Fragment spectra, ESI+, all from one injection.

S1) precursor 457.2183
**Major (> 10 %)** 230.1396 [C11H20NO4+] / 373.1762 [C20H25N2O5+ (CH8O4 lost)] / 421.1967 / 164.1077 [C10H14NO+] / 212.1287 [C11H18NO3+] / 229.1543 [C11H21N2O3+] / 196.1343 [C11H18NO2+] / 374.1810 / 403.1875 [C21H27N2O6+ (3 H2O lost)] / 86.0968 [C5H12N+] / 308.1135 [C15H18NO6+ (C6H15NO3 lost)] / 422.2008 / 116.0704 [C5H10NO2+] / 260.0931
**Minor (≤ 10 %)** 295.1642 / 439.2068 / 194.1178 [C11H16NO2+] / 231.1434
Annotation: Ion C21H33N2O9+, likely [M+H]+ of C21H32N2O9; structure open. (p = 0.97). RT 53 s.

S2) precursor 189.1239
**Major (> 10 %)** 86.0971 [C5H12N+ (C3H5NO3 lost)] / 132.1017 [C6H14NO2+ (C2H3NO lost)]
**Minor (≤ 10 %)** 175.1008 / 135.0673
Annotation: Ion C8H17N2O3+, likely [M+H]+ of C8H16N2O3; structure open. (p = 0.98). RT 34 s.
Structure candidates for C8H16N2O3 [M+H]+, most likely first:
  0.30 Gly-Leu, CC(C)CC(NC(=O)CN)C(=O)O
  0.19 Gly-Ile, CCC(C)C(NC(=O)CN)C(=O)O
  0.51 none of these

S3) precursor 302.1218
**Major (> 10 %)** 302.1210 [precursor] / 143.0319 [C4H8NaO4+ (C7H13NO3 lost)] / 182.0793 [C7H13NNaO3+ (C4H8O4 lost)] / 202.0695 [C6H13NNaO5+ (C5H8O2 lost)] / 201.0607 / 213.1235 / 140.0698 / 266.1002 / 284.1106 [C11H19NNaO6+ (H2O lost)]
**Minor (≤ 10 %)** 243.1702 / 204.1011 / 222.1123 / 121.0658 [C8H9O+ (C3H12NNaO6 lost)] / 173.0434 [C5H10NaO5+ (C6H11NO2 lost)] / 184.0604 [C8H10NO4+ (C3H11NaO3 lost)] / 287.1255 / 240.1215 [C10H19NNaO4+ (CH2O3 lost)] / 212.0901 [C8H15NNaO4+ (C3H6O3 lost)]
Annotation: Ion C11H21NNaO7+, likely [M+Na]+ of C11H21NO7; structure open. (p = 0.96). RT 18 s.
Structure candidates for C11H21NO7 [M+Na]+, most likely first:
  0.18 CC(C)C(NC(C=O)C(O)C(O)C(O)CO)C(=O)O
  0.82 none of these

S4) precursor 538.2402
**Major (> 10 %)** 359.1603 [C19H23N2O5+ (C6H13NO5 lost)] / 280.1184 [C14H18NO5+] / 213.1244 [C10H17N2O3+] / 502.2189 [C25H32N3O8+ (2 H2O lost)] / 454.2004 / 311.1395 [C18H19N2O3+] / 503.2252 / 341.1508 [C19H21N2O4+ (C6H15NO6 lost)] / 262.1094 / 298.1298 [C14H20NO6+] / 281.1199 / 360.1633 / 244.0981 [C14H14NO3+] / 484.2043 / 455.2029 / 214.0853 / 387.1567 [C20H23N2O6+ (C5H13NO4 lost)] / 520.2312 [C25H34N3O9+ (H2O lost)]
Annotation: Ion C25H36N3O10+, likely [M+H]+ of C25H35N3O10; structure open. (p = 0.92). RT 58 s.
Structure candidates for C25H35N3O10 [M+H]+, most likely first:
  0.21 O=C(CNC(Cc1ccc(O)cc1)C(=O)N1CCCC1C(=O)N1CCCC1C(=O)O)C(O)C(O)C(O)CO (in silico)
  0.79 none of these

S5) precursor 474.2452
**Major (> 10 %)** 216.1236 [C10H18NO4+] / 213.1240 [C10H17N2O3+] / 295.1655 [C15H23N2O4+ (C6H13NO5 lost)] / 198.1133 [C10H16NO3+] / 438.2237 [C21H32N3O7+ (2 H2O lost)] / 390.2033 [C20H28N3O5+ (CH8O4 lost)] / 247.1443 [C14H19N2O2+] / 234.1347 [C10H20NO5+] / 180.1024 [C10H14NO2+] / 277.1553 [C15H21N2O3+ (C6H15NO6 lost)] / 420.2134 [C21H30N3O6+ (3 H2O lost)] / 217.1264 / 439.2266
**Minor (≤ 10 %)** 296.1674 / 323.1616 [C16H23N2O5+ (C5H13NO4 lost)] / 150.0926 [C9H12NO+] / 339.1568 [C16H23N2O6+ (C5H13NO3 lost)] / 391.2054
Annotation: Ion C21H36N3O9+, likely [M+H]+ of C21H35N3O9; structure open. (p = 0.95). RT 31 s.
Structure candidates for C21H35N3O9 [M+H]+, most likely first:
  0.21 CC(C)C(NCC(=O)C(O)C(O)C(O)CO)C(=O)N1CCCC1C(=O)N1CCCC1C(=O)O (in silico)
  0.79 none of these

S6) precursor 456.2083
**Major (> 10 %)** 276.1449 [C12H22NO6+ (C6H12O6 lost)] / 258.1342 [C12H20NO5+ (C6H14O7 lost)] / 230.1391 [C11H20NO4+] / 277.1479 / 212.1285 [C11H18NO3+] / 259.1381
**Minor (≤ 10 %)** 132.1026 [C6H14NO2+] / 210.1135 [C11H16NO3+] / 248.1496 [C11H22NO5+] / 438.1971 [C18H32NO11+ (H2O lost)] / 231.1423 / 144.1021 / 127.0396 [C6H7O3+] / 143.0577 / 392.1923 [C17H30NO9+ (CH2O2 + H2O lost)] / 161.0688 / 97.0291 [C5H5O2+] / 145.0499
Annotation: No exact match. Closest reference: a known compound, CC(C)CC(NC(C=O)C(O)C(O)C(O)CO)C(=O)O ([M+H]+ 294.1547), shifted by +162.0528 (+C6H10O5). Likely C18H33NO12, observed as [M+H]+. Treat the relationship as a lead only. RT 23 s.

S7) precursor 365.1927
**Major (> 10 %)** 281.1507 [C14H21N2O4+ (CH8O4 lost)] / 188.0912 / 188.0739 / 122.0601 [C7H8NO+] / 329.1726 [C15H25N2O6+ (2 H2O lost)] / 170.0818 [C8H12NO3+ (C7H17NO5 lost)] / 235.1450 [C13H19N2O2+ (C2H10O6 lost)] / 154.0866 [C8H12NO2+] / 152.0700 / 230.0825 / 311.1595 / 132.1012 / 203.1394 [C9H19N2O3+ (C6H10O5 lost)] / 283.1638 / 282.1534 / 126.0538 / 212.1278 [C11H18NO3+ (C4H11NO5 lost)] / 164.1055
Annotation: Ion C15H29N2O8+, likely [M+H]+ of C15H28N2O8; structure open. (p = 0.90). RT 33 s.
Structure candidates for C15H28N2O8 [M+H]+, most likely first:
  0.08 CC(C)CC(NC(=O)C(C)NCC(=O)C(O)C(O)C(O)CO)C(=O)O (in silico)
  0.04 CC(C)CC(NC(=O)C(C)NC(C=O)C(O)C(O)C(O)CO)C(=O)O (in silico)
  0.88 none of these

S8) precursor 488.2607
**Major (> 10 %)** 230.1391 [C11H20NO4+] / 213.1241 [C10H17N2O3+] / 212.1286 [C11H18NO3+] / 309.1813 [C16H25N2O4+ (C6H13NO5 lost)] / 452.2400 [C22H34N3O7+ (2 H2O lost)] / 404.2176 [C18H32N2O8+•] / 248.1496 [C11H22NO5+] / 261.1613 [C15H21N2O2+] / 231.1423 / 434.2307 [C22H32N3O6+ (3 H2O lost)] / 310.1856 / 453.2420 / 291.1698
**Minor (≤ 10 %)** 339.1548 / 194.1178 [C11H16NO2+] / 337.1759 [C17H25N2O5+ (C5H13NO4 lost)] / 214.1266 / 164.1066 [C10H14NO+]
Annotation: Ion C22H38N3O9+, likely [M+H]+ of C22H37N3O9; structure open. (p = 0.94). RT 46 s.
Structure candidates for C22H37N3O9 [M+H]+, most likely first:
  0.10 CC(C)CC(NCC(=O)C(O)C(O)C(O)CO)C(=O)N1CCCC1C(=O)N1CCCC1C(=O)O (in silico)
  0.06 CCC(C)C(NCC(=O)C(O)C(O)C(O)CO)C(=O)N1CCCC1C(=O)N1CCCC1C(=O)O (in silico)
  0.84 none of these

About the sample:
Source given for the study: food metagenome
Acquired on: maXis
Material: food and beverage
Extract: ethanol
Method: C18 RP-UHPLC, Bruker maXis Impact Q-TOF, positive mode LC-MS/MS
Dataset: Global Foodomics dataset 3500
Repository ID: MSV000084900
